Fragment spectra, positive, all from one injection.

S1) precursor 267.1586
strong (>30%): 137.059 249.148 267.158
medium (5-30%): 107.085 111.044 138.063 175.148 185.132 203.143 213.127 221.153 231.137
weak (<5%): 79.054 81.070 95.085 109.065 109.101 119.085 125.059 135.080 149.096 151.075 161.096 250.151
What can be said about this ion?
Ion formula C15H23O4+; adduct and structure open. Confidence 1.00. Retention 271 s.
Peak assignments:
  81.070 = C6H9+
  107.085 = C8H11+
  111.044 = C6H7O2+
  125.059 = C7H9O2+
  137.059 = C8H9O2+
  175.148 = C13H19+ (loss of C2H4O4)
  185.132 = C14H17+ (loss of CH6O4)
  203.143 = C14H19O+ (loss of CH2O2 + H2O)
  213.127 = C15H17O+ (loss of 3 H2O)
  221.153 = C14H21O2+ (loss of CH2O2)
  231.137 = C15H19O2+ (loss of 2 H2O)
  249.148 = C15H21O3+ (loss of H2O)
  267.158 = C15H23O4+ precursor

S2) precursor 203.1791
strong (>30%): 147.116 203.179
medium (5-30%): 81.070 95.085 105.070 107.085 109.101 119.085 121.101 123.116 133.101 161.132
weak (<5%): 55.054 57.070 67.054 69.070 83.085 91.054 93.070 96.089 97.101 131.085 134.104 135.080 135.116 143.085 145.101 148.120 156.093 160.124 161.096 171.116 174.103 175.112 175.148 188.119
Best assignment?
Ion formula C15H23+; adduct and structure open. Confidence 1.00. Retention 277 s.
Peak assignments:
  55.054 = C4H7+
  67.054 = C5H7+
  69.070 = C5H9+
  81.070 = C6H9+
  83.085 = C6H11+
  91.054 = C7H7+
  93.070 = C7H9+
  95.085 = C7H11+
  105.070 = C8H9+ (loss of C7H14)
  107.085 = C8H11+ (loss of C7H12)
  109.101 = C8H13+ (loss of C7H10)
  119.085 = C9H11+ (loss of C6H12)
  123.116 = C9H15+ (loss of C6H8)
  133.101 = C10H13+ (loss of C5H10)
  135.116 = C10H15+ (loss of C5H8)
  147.116 = C11H15+ (loss of C4H8)
  161.132 = C12H17+ (loss of C3H6)
  175.148 = C13H19+ (loss of C2H4)
  203.179 = C15H23+ precursor

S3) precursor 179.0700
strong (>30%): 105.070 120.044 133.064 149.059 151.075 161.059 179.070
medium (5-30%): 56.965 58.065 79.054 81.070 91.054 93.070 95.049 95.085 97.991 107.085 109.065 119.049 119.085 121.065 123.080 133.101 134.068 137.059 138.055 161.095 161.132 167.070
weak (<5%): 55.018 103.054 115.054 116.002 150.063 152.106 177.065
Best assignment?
C10H11O3+; most likely C10H10O3 as [M+H]+. No structure assigned. Confidence 0.85. Retention 272 s.
Peak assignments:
  79.054 = C6H7+
  81.070 = C6H9+ (loss of C4H2O3)
  91.054 = C7H7+ (loss of C3H4O3)
  93.070 = C7H9+ (loss of C3H2O3)
  95.049 = C6H7O+ (loss of C4H4O2)
  95.085 = C7H11+ (loss of C3O3)
  103.054 = C8H7+ (loss of C2H4O3)
  105.070 = C8H9+ (loss of C2H2O3)
  107.085 = C8H11+ (loss of C2O3)
  109.065 = C7H9O+ (loss of C3H2O2)
  119.049 = C8H7O+ (loss of C2H4O2)
  121.065 = C8H9O+ (loss of C2H2O2)
  123.080 = C8H11O+ (loss of C2O2)
  133.064 = C9H9O+ (loss of CH2O2)
  137.059 = C8H9O2+ (loss of C2H2O)
  149.059 = C9H9O2+ (loss of CH2O)
  151.075 = C9H11O2+ (loss of CO)
  161.059 = C10H9O2+ (loss of H2O)
  179.070 = C10H11O3+ precursor

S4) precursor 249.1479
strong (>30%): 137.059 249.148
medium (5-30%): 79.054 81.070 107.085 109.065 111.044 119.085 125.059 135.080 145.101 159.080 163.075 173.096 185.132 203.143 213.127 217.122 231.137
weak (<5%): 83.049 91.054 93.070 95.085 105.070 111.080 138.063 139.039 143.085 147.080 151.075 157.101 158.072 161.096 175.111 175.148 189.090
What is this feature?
Ion formula C15H21O3+; adduct and structure open. Confidence 1.00. Retention 272 s.
Peak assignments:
  79.054 = C6H7+
  81.070 = C6H9+
  95.085 = C7H11+
  107.085 = C8H11+
  109.065 = C7H9O+
  111.044 = C6H7O2+
  119.085 = C9H11+
  125.059 = C7H9O2+
  135.080 = C9H11O+
  137.059 = C8H9O2+
  145.101 = C11H13+
  151.075 = C9H11O2+ (loss of C6H10O)
  159.080 = C11H11O+ (loss of C4H10O2)
  161.096 = C11H13O+ (loss of C4H8O2)
  163.075 = C10H11O2+ (loss of C5H10O)
  173.096 = C12H13O+ (loss of C3H8O2)
  185.132 = C14H17+ (loss of CH2O2 + H2O)
  203.143 = C14H19O+ (loss of CH2O2)
  213.127 = C15H17O+ (loss of 2 H2O)
  217.122 = C14H17O2+ (loss of CH4O)
  231.137 = C15H19O2+ (loss of H2O)
  249.148 = C15H21O3+ precursor

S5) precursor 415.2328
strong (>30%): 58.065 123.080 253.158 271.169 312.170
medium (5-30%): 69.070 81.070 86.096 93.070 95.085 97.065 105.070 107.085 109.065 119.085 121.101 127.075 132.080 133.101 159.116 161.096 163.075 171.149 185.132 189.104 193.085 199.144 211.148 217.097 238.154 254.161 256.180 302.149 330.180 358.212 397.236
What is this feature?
Tentoxin, CC(C)CC1NC(=O)C(C)N(C)C(=O)CNC(=O)C(=Cc2ccccc2)N(C)C1=O or a close isomer (C22H30N4O4, [M+H]+). Confidence 0.90. Retention 277 s.
Peak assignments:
  58.065 = C3H8N+
  69.070 = C5H9+
  81.070 = C6H9+
  86.096 = C5H12N+
  93.070 = C7H9+
  95.085 = C7H11+
  97.065 = C6H9O+
  105.070 = C8H9+
  107.085 = C8H11+
  109.065 = C7H9O+
  119.085 = C9H11+
  123.080 = C8H11O+
  127.075 = C7H11O2+
  132.080 = C9H10N+
  133.101 = C10H13+
  159.116 = C12H15+
  161.096 = C11H13O+
  163.075 = C10H11O2+
  171.149 = C9H19N2O+
  185.132 = C14H17+
  193.085 = C11H13O3+
  199.144 = C10H19N2O2+
  211.148 = C16H19+
  217.097 = C12H13N2O2+
  238.154 = C12H20N3O2+
  253.158 = C18H21O+
  256.180 = C16H22N3+
  271.169 = C18H23O2+
  302.149 = C16H20N3O3+
  312.170 = C18H22N3O2+
  330.180 = C18H24N3O3+ (loss of C4H7NO)
  358.212 = C20H28N3O3+ (loss of C2H3NO)
Chance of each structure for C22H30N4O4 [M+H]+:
  Tentoxin, CC(C)CC1NC(=O)C(C)N(C)C(=O)CNC(=O)C(=Cc2ccccc2)N(C)C1=O (0.26)
  none of these (0.74)

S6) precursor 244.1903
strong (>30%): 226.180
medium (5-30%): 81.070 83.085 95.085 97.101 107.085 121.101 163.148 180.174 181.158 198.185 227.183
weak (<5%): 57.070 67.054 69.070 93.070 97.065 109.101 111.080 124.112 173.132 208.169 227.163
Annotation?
C13H26NO3+; most likely C13H25NO3 as [M+H]+. No structure assigned. Class: Fatty Acyls. Confidence 0.99. Retention 273 s.
Peak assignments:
  81.070 = C6H9+
  83.085 = C6H11+
  95.085 = C7H11+
  97.101 = C7H13+
  107.085 = C8H11+
  163.148 = C12H19+ (loss of CH7NO3)
  173.132 = C13H17+ (loss of H9NO3)
  180.174 = C12H22N+ (loss of CH2O2 + H2O)
  181.158 = C12H21O+ (loss of CH5NO2)
  198.185 = C12H24NO+ (loss of CH2O2)
  208.169 = C13H22NO+ (loss of 2 H2O)
  226.180 = C13H24NO2+ (loss of H2O)
Chance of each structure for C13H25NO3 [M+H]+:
  13-amino-13-oxotridecanoic acid, NC(=O)CCCCCCCCCCCC(=O)O (in silico) (0.21)
  none of these (0.79)

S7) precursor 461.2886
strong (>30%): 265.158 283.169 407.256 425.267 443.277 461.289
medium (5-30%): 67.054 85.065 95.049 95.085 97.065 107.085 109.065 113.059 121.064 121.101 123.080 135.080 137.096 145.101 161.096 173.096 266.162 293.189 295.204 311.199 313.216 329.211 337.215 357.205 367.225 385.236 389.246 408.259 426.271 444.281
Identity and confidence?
Ion formula C27H41O6+; adduct and structure open. Confidence 1.00. Retention 278 s.
Peak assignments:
  67.054 = C5H7+
  85.065 = C5H9O+
  95.049 = C6H7O+
  95.085 = C7H11+
  97.065 = C6H9O+
  107.085 = C8H11+
  109.065 = C7H9O+
  113.059 = C6H9O2+
  121.064 = C8H9O+
  123.080 = C8H11O+
  135.080 = C9H11O+
  137.096 = C9H13O+
  145.101 = C11H13+
  161.096 = C11H13O+
  173.096 = C12H13O+
  283.169 = C19H23O2+
  295.204 = C21H27O+
  311.199 = C21H27O2+
  313.216 = C21H29O2+
  329.211 = C21H29O3+
  357.205 = C22H29O4+
  367.225 = C24H31O3+ (loss of C3H10O3)
  385.236 = C24H33O4+ (loss of C3H8O2)
  389.246 = C27H33O2+ (loss of H8O4)
  407.256 = C27H35O3+ (loss of 3 H2O)
  425.267 = C27H37O4+ (loss of 2 H2O)
  443.277 = C27H39O5+ (loss of H2O)
  461.289 = C27H41O6+ precursor

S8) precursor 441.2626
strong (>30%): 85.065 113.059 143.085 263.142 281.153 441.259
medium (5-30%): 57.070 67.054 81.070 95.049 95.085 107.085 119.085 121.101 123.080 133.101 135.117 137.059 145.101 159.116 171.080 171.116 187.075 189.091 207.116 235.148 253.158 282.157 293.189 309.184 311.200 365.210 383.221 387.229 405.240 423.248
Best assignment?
Ion formula C27H37O5+; adduct and structure open. Confidence 1.00. Retention 268 s.
Peak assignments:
  57.070 = C4H9+
  67.054 = C5H7+
  81.070 = C6H9+
  85.065 = C5H9O+
  95.049 = C6H7O+
  95.085 = C7H11+
  107.085 = C8H11+
  113.059 = C6H9O2+
  119.085 = C9H11+
  123.080 = C8H11O+
  133.101 = C10H13+
  135.117 = C10H15+
  137.059 = C8H9O2+
  143.085 = C11H11+
  145.101 = C11H13+
  159.116 = C12H15+
  171.080 = C12H11O+
  171.116 = C13H15+
  187.075 = C12H11O2+
  189.091 = C12H13O2+
  207.116 = C16H15+
  235.148 = C18H19+
  253.158 = C18H21O+
  263.142 = C19H19O+
  281.153 = C19H21O2+
  293.189 = C21H25O+
  309.184 = C21H25O2+
  311.200 = C21H27O2+
  365.210 = C24H29O3+ (loss of C3H8O2)
  383.221 = C24H31O4+ (loss of C3H6O)
  387.229 = C27H31O2+ (loss of 3 H2O)
  405.240 = C27H33O3+ (loss of 2 H2O)
  441.259 = C27H37O5+ precursor

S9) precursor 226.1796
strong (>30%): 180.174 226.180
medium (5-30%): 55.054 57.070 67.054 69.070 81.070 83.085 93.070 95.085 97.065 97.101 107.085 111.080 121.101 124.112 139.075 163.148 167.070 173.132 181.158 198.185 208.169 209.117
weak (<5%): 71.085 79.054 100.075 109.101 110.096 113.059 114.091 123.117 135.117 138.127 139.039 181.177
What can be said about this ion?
Ion formula C13H24NO2+; adduct and structure open. Confidence 1.00. Retention 273 s.
Peak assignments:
  55.054 = C4H7+
  57.070 = C4H9+
  67.054 = C5H7+
  69.070 = C5H9+
  71.085 = C5H11+
  79.054 = C6H7+
  81.070 = C6H9+
  83.085 = C6H11+
  93.070 = C7H9+
  95.085 = C7H11+
  97.065 = C6H9O+
  97.101 = C7H13+
  100.075 = C5H10NO+
  107.085 = C8H11+
  109.101 = C8H13+
  110.096 = C7H12N+
  111.080 = C7H11O+
  113.059 = C6H9O2+
  114.091 = C6H12NO+
  123.117 = C9H15+
  124.112 = C8H14N+
  135.117 = C10H15+ (loss of C3H9NO2)
  138.127 = C9H16N+ (loss of C4H8O2)
  139.075 = C8H11O2+ (loss of C5H13N)
  163.148 = C12H19+ (loss of CH5NO2)
  173.132 = C13H17+ (loss of 2 H2O + NH3)
  180.174 = C12H22N+ (loss of CH2O2)
  181.158 = C12H21O+ (loss of CH3NO)
  198.185 = C12H24NO+ (loss of CO)
  208.169 = C13H22NO+ (loss of H2O)
  226.180 = C13H24NO2+ precursor
Chance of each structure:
  13-amino-13-oxotridecanoic acid, NC(=O)CCCCCCCCCCCC(=O)O as [M+H-H2O]+ (in silico) (0.09)
  azacyclotetradecane-2,14-dione, O=C1CCCCCCCCCCCC(=O)N1 as [M+H]+ (0.03)
  12-(methylamino)-12-oxododecanoic acid, CNC(=O)CCCCCCCCCCC(=O)O as [M+H-H2O]+ (0.03)
  none of these (0.85)

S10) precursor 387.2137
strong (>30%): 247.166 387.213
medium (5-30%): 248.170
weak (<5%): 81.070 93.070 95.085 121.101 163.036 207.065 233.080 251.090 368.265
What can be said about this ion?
C21H32NaO5+; most likely C21H32O5 as [M+Na]+. No structure assigned. Confidence 0.95. Retention 270 s.
Peak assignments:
  247.166 = C14H24NaO2+
  387.213 = C21H32NaO5+ precursor
Chance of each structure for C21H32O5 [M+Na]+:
  Talarolutin B, CC1CC(=O)C2=C(O1)OC1(C)CCC3C(C)(C)C(O)CC(O)C3(C)C1C2 (0.21)
  Tricycloalternarene 6a, CC(CCC(O)C(C)(C)O)C1=CCC2(C)OC3=C(CC12)C(=O)CCC3O (0.11)
  Tricycloalternarene E, CC(CO)CCCC(C)C1=CCC2(C)OC3=C(CC12O)C(=O)C(O)CC3 (0.11)
  Tricycloalternarene 6b, CC(CCC(O)C(C)(C)O)C1=CCC2(C)OC3=C(CC12)C(=O)C(O)CC3 (0.08)
  none of these (0.49)

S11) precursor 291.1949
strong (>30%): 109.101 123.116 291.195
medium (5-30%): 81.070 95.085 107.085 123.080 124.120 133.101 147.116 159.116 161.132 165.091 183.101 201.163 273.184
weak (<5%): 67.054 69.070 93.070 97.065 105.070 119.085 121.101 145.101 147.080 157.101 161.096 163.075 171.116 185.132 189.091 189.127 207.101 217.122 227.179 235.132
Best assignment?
Ion formula C18H27O3+; adduct and structure open. Confidence 1.00. Retention 273 s.
Peak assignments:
  81.070 = C6H9+
  95.085 = C7H11+
  107.085 = C8H11+
  109.101 = C8H13+
  119.085 = C9H11+
  123.080 = C8H11O+
  123.116 = C9H15+
  133.101 = C10H13+
  145.101 = C11H13+
  147.116 = C11H15+
  159.116 = C12H15+
  161.132 = C12H17+
  165.091 = C10H13O2+
  171.116 = C13H15+
  183.101 = C10H15O3+
  185.132 = C14H17+
  201.163 = C15H21+ (loss of C3H6O3)
  273.184 = C18H25O2+ (loss of H2O)
  291.195 = C18H27O3+ precursor

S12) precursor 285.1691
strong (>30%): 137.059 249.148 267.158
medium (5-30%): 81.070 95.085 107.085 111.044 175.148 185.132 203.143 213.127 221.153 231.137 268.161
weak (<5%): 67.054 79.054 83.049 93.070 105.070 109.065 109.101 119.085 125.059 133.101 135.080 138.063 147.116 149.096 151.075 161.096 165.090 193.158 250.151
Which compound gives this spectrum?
Ion formula C15H25O5+; adduct and structure open. Confidence 1.00. Retention 271 s.
Peak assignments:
  81.070 = C6H9+
  95.085 = C7H11+
  107.085 = C8H11+
  111.044 = C6H7O2+
  119.085 = C9H11+
  125.059 = C7H9O2+
  137.059 = C8H9O2+
  175.148 = C13H19+
  185.132 = C14H17+
  203.143 = C14H19O+ (loss of CH6O4)
  213.127 = C15H17O+ (loss of H8O4)
  221.153 = C14H21O2+ (loss of CH2O2 + H2O)
  231.137 = C15H19O2+ (loss of 3 H2O)
  249.148 = C15H21O3+ (loss of 2 H2O)
  267.158 = C15H23O4+ (loss of H2O)

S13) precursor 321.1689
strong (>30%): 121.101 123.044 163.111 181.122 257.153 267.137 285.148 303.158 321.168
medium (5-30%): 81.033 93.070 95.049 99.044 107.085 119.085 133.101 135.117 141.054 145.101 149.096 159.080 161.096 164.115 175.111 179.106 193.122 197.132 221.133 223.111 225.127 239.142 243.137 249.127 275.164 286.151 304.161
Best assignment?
C18H25O5+; most likely C18H24O5 as [M+H]+. No structure assigned. Confidence 0.97. Retention 271 s.
Peak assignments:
  81.033 = C5H5O+
  93.070 = C7H9+
  95.049 = C6H7O+
  99.044 = C5H7O2+
  107.085 = C8H11+
  119.085 = C9H11+
  123.044 = C7H7O2+
  133.101 = C10H13+
  135.117 = C10H15+
  141.054 = C7H9O3+
  145.101 = C11H13+
  149.096 = C10H13O+
  159.080 = C11H11O+
  161.096 = C11H13O+
  163.111 = C11H15O+
  175.111 = C12H15O+
  179.106 = C11H15O2+
  181.122 = C11H17O2+
  193.122 = C12H17O2+
  197.132 = C15H17+
  221.133 = C17H17+
  223.111 = C16H15O+ (loss of C2H10O4)
  225.127 = C16H17O+ (loss of C2H8O4)
  239.142 = C17H19O+ (loss of CH6O4)
  243.137 = C16H19O2+ (loss of C2H6O3)
  249.127 = C18H17O+ (loss of H8O4)
  257.153 = C17H21O2+ (loss of CH2O2 + H2O)
  267.137 = C18H19O2+ (loss of 3 H2O)
  275.164 = C17H23O3+ (loss of CH2O2)
  285.148 = C18H21O3+ (loss of 2 H2O)
  303.158 = C18H23O4+ (loss of H2O)
  321.168 = C18H25O5+ precursor
Chance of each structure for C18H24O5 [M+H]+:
  CC12CCC3C(CCC4(O)C(O)C(=O)C=CC34O)C1CCC2=O (0.04)
  Tricycloalternarene L, CC(CCC(=O)O)C1=CCC2(C)OC3=C(CC12)C(=O)CCC3O (0.03)
  Tricycloalternarene a, CC(CCC(=O)O)C1=CCC2(C)OC3=C(CC12)C(=O)C(O)CC3 (0.03)
  none of these (0.90)

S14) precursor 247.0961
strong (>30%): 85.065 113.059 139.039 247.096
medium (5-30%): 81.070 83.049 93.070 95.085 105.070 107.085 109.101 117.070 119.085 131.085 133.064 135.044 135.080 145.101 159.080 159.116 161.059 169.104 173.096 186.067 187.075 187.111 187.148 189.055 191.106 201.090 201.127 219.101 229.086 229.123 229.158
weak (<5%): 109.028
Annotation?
Ion formula C14H15O4+; adduct and structure open. Confidence 0.99. Retention 270 s.
Peak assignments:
  81.070 = C6H9+
  83.049 = C5H7O+
  85.065 = C5H9O+
  93.070 = C7H9+
  95.085 = C7H11+
  105.070 = C8H9+
  107.085 = C8H11+
  109.028 = C6H5O2+
  113.059 = C6H9O2+
  117.070 = C9H9+
  119.085 = C9H11+
  131.085 = C10H11+
  133.064 = C9H9O+
  135.044 = C8H7O2+
  135.080 = C9H11O+
  139.039 = C7H7O3+
  145.101 = C11H13+
  159.080 = C11H11O+ (loss of C3H4O3)
  159.116 = C12H15+ (loss of C2O4)
  161.059 = C10H9O2+ (loss of C4H6O2)
  173.096 = C12H13O+ (loss of C2H2O3)
  187.075 = C12H11O2+ (loss of C2H4O2)
  189.055 = C11H9O3+ (loss of C3H6O)
  191.106 = C12H15O2+ (loss of C2O2)
  201.090 = C13H13O2+ (loss of CH2O2)
  219.101 = C13H15O3+ (loss of CO)
  229.086 = C14H13O3+ (loss of H2O)
  247.096 = C14H15O4+ precursor

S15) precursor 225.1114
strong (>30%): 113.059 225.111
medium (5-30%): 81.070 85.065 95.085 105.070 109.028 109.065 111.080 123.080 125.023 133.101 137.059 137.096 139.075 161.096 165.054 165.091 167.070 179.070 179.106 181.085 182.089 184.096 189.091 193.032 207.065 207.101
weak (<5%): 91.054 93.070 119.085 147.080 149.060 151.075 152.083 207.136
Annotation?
Ion formula C12H17O4+; adduct and structure open. Confidence 1.00. Retention 269 s.
Peak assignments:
  81.070 = C6H9+
  85.065 = C5H9O+
  91.054 = C7H7+
  93.070 = C7H9+
  95.085 = C7H11+
  105.070 = C8H9+
  109.028 = C6H5O2+
  109.065 = C7H9O+
  111.080 = C7H11O+
  113.059 = C6H9O2+
  119.085 = C9H11+
  123.080 = C8H11O+
  125.023 = C6H5O3+
  133.101 = C10H13+ (loss of C2H4O4)
  137.059 = C8H9O2+ (loss of C4H8O2)
  137.096 = C9H13O+ (loss of C3H4O3)
  139.075 = C8H11O2+ (loss of C4H6O2)
  147.080 = C10H11O+ (loss of C2H6O3)
  149.060 = C9H9O2+ (loss of C3H8O2)
  151.075 = C9H11O2+ (loss of C3H6O2)
  152.083 = C9H12O2+•
  161.096 = C11H13O+ (loss of CH2O2 + H2O)
  165.054 = C9H9O3+ (loss of C3H8O)
  165.091 = C10H13O2+ (loss of C2H4O2)
  167.070 = C9H11O3+ (loss of C3H6O)
  179.070 = C10H11O3+ (loss of C2H6O)
  179.106 = C11H15O2+ (loss of CH2O2)
  181.085 = C10H13O3+ (loss of C2H4O)
  189.091 = C12H13O2+ (loss of 2 H2O)
  207.101 = C12H15O3+ (loss of H2O)
  225.111 = C12H17O4+ precursor

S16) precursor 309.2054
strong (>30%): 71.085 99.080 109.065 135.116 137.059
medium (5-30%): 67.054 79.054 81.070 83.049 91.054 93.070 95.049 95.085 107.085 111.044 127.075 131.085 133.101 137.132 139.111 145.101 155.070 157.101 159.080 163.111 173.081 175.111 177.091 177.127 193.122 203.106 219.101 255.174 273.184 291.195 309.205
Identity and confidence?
Ion formula C18H29O4+; adduct and structure open. Confidence 1.00. Retention 276 s.
Peak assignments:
  67.054 = C5H7+
  71.085 = C5H11+
  79.054 = C6H7+
  81.070 = C6H9+
  83.049 = C5H7O+
  91.054 = C7H7+
  93.070 = C7H9+
  95.049 = C6H7O+
  95.085 = C7H11+
  99.080 = C6H11O+
  107.085 = C8H11+
  109.065 = C7H9O+
  111.044 = C6H7O2+
  127.075 = C7H11O2+
  131.085 = C10H11+
  133.101 = C10H13+
  135.116 = C10H15+
  137.059 = C8H9O2+
  137.132 = C10H17+
  139.111 = C9H15O+
  145.101 = C11H13+
  155.070 = C8H11O3+
  157.101 = C12H13+
  159.080 = C11H11O+
  163.111 = C11H15O+
  173.081 = C8H13O4+
  175.111 = C12H15O+
  177.091 = C11H13O2+
  177.127 = C12H17O+
  193.122 = C12H17O2+
  255.174 = C18H23O+ (loss of 3 H2O)
  273.184 = C18H25O2+ (loss of 2 H2O)
  291.195 = C18H27O3+ (loss of H2O)
  309.205 = C18H29O4+ precursor

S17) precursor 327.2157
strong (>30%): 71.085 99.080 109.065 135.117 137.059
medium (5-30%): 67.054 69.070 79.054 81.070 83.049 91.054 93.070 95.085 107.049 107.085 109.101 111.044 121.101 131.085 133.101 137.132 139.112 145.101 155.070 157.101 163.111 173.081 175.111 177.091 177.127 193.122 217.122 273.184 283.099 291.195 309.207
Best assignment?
Ion formula C18H31O5+; adduct and structure open. Confidence 0.97. Retention 277 s.
Peak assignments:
  67.054 = C5H7+
  69.070 = C5H9+
  71.085 = C5H11+
  79.054 = C6H7+
  81.070 = C6H9+
  83.049 = C5H7O+
  91.054 = C7H7+
  93.070 = C7H9+
  95.085 = C7H11+
  99.080 = C6H11O+
  107.049 = C7H7O+
  107.085 = C8H11+
  109.065 = C7H9O+
  109.101 = C8H13+
  111.044 = C6H7O2+
  131.085 = C10H11+
  133.101 = C10H13+
  135.117 = C10H15+
  137.059 = C8H9O2+
  137.132 = C10H17+
  139.112 = C9H15O+
  145.101 = C11H13+
  155.070 = C8H11O3+
  157.101 = C12H13+
  163.111 = C11H15O+
  173.081 = C8H13O4+
  175.111 = C12H15O+
  177.091 = C11H13O2+
  177.127 = C12H17O+
  193.122 = C12H17O2+
  273.184 = C18H25O2+ (loss of 3 H2O)
  291.195 = C18H27O3+ (loss of 2 H2O)

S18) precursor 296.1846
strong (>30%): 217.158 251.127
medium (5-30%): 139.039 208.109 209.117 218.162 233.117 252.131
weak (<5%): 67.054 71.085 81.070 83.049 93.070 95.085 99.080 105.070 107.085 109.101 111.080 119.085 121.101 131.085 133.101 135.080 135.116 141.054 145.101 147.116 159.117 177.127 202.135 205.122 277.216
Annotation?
Ion formula C16H26NO4+; adduct and structure open. Confidence 0.97. Retention 269 s.
Peak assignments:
  81.070 = C6H9+
  95.085 = C7H11+
  139.039 = C7H7O3+
  208.109 = C12H16O3+•
  209.117 = C12H17O3+ (loss of C4H9NO)
  217.158 = C15H21O+ (loss of CH5NO3)
  233.117 = C14H17O3+ (loss of C2H9NO)
  251.127 = C14H19O4+ (loss of C2H7N)

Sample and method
Species: Alternaria
Mass spectrometer: Q Exactive
Sample: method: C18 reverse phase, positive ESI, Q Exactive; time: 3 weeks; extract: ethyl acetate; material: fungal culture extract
Project: Chemical and Genetic Fungal Diversity
Accession: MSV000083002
